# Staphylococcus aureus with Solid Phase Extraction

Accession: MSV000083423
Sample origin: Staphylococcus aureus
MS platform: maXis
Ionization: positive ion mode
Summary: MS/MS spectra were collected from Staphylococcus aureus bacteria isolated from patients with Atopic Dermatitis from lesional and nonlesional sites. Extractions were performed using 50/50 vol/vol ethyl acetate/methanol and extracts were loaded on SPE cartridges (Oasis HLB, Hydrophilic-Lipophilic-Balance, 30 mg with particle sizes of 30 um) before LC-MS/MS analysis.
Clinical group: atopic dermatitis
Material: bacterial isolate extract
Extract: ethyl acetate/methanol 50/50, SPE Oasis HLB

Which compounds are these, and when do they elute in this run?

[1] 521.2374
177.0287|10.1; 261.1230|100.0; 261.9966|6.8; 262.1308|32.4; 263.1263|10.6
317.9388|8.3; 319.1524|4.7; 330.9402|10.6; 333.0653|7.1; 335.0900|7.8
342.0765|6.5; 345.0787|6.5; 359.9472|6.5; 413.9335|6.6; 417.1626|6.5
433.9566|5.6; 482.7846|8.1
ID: Composition C28H33N4O6+; not identified further. It comes off at 2.0 min.
Fragment ions: 177.0287 C8H5N2O3+ | 261.1230 C14H17N2O3+ | 262.1308 C17H16N3+ | 335.0900 C20H15O5+ (loss of C8H18N4O) | 345.0787 C15H13N4O6+ (loss of C13H20)

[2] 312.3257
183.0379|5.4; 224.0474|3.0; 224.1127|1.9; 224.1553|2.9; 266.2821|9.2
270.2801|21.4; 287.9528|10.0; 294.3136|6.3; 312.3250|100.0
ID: Composition C20H42NO+; not identified further. It comes off at 8.8 min.
Fragment ions: 266.2821 C18H36N+ (loss of C2H6O) | 270.2801 C17H36NO+ (loss of C3H6) | 294.3136 C20H40N+ (loss of H2O) | 312.3250 C20H42NO+ precursor

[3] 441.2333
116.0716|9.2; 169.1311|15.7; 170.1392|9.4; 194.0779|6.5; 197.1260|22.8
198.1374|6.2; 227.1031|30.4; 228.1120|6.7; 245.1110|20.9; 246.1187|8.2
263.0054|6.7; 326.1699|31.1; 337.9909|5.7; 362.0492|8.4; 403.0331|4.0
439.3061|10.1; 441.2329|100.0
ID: C20H33N4O7+; most likely C20H32N4O7 as [M+H]+. No structure assigned. It comes off at 1.8 min.
Structure candidates for C20H32N4O7 [M+H]+, most likely first: 0.10 CC(C)C(NC(=O)C1CCCN1)C(=O)NC(CCC(=O)O)C(=O)N1CCCC1C(=O)O (in silico) | 0.90 not listed
Fragment ions: 116.0716 C5H10NO2+ | 169.1311 C9H17N2O+ | 197.1260 C10H17N2O2+ | 227.1031 C10H15N2O4+ | 228.1120 C13H14N3O+ | 326.1699 C15H24N3O5+ (loss of C5H9NO2) | 441.2329 C20H33N4O7+ precursor

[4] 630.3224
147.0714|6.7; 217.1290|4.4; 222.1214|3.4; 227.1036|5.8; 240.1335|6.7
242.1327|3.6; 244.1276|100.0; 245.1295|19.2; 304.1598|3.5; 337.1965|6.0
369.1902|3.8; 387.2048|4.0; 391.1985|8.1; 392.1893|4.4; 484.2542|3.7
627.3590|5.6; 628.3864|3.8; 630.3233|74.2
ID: C30H44N7O8+; most likely C30H43N7O8 as [M+H]+. No structure assigned. Likely class: Polypeptides. It comes off at 2.4 min.
Structure candidates for C30H43N7O8 [M+H]+, most likely first: 0.23 NCCCCC(NC(=O)C1CCC(=O)N1)C(=O)NC(Cc1ccccc1)C(=O)N1CCCC1C(=O)NC(CCC(N)=O)C(=O)O (in silico) | 0.77 not listed
Fragment ions: 217.1290 C8H17N4O3+ | 240.1335 C11H18N3O3+ | 630.3233 C30H44N7O8+ precursor

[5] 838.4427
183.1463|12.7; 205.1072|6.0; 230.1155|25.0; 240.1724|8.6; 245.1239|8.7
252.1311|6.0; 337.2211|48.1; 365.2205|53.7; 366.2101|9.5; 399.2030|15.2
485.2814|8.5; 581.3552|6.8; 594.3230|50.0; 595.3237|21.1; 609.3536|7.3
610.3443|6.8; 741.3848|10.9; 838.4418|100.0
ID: C41H60N9O10+; most likely C41H59N9O10 as [M+H]+. No structure assigned. It comes off at 3.0 min.
Structure candidates for C41H59N9O10 [M+H]+, most likely first: 0.52 CCC(C)C(NC(=O)C1CCCN1C(=O)CNC(=O)C1CCCN1C(=O)C(Cc1ccccc1)NC(=O)C1CCCN1)C(=O)N1CCCC1C(=O)NC(CC(N)=O)C(=O)O | 0.05 CC(C)CC(NC(=O)C1CCCN1C(=O)CNC(=O)C1CCCN1C(=O)C(Cc1ccccc1)NC(=O)C1CCCN1)C(=O)N1CCCC1C(=O)NC(CC(N)=O)C(=O)O (in silico) | 0.43 not listed

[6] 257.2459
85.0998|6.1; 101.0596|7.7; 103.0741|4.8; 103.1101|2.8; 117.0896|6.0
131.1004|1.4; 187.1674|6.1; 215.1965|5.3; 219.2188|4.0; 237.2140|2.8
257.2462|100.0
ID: C16H33O2+; most likely C16H32O2 as [M+H]+. No structure assigned. Likely class: Fatty Acyls. It comes off at 7.6 min.
Structure candidates for C16H32O2 [M+H]+, most likely first: 0.30 Methyl pentadecanoate, CCCCCCCCCCCCCCC(=O)OC | 0.07 propyl tridecanoate, CCCCCCCCCCCCC(=O)OCCC | 0.07 Tetradecyl acetate, CCCCCCCCCCCCCCOC(C)=O | 0.06 Pentyl Undecanoate, CCCCCCCCCCC(=O)OCCCCC | 0.04 decyl hexanoate, CCCCCCCCCCOC(=O)CCCCC | 0.46 not listed
Fragment ions: 85.0998 C6H13+ (loss of C10H20O2) | 101.0596 C5H9O2+ (loss of C11H24) | 103.0741 C5H11O2+ (loss of C11H22) | 103.1101 C6H15O+ (loss of C10H18O) | 117.0896 C6H13O2+ (loss of C10H20) | 187.1674 C11H23O2+ (loss of C5H10) | 257.2462 C16H33O2+ precursor
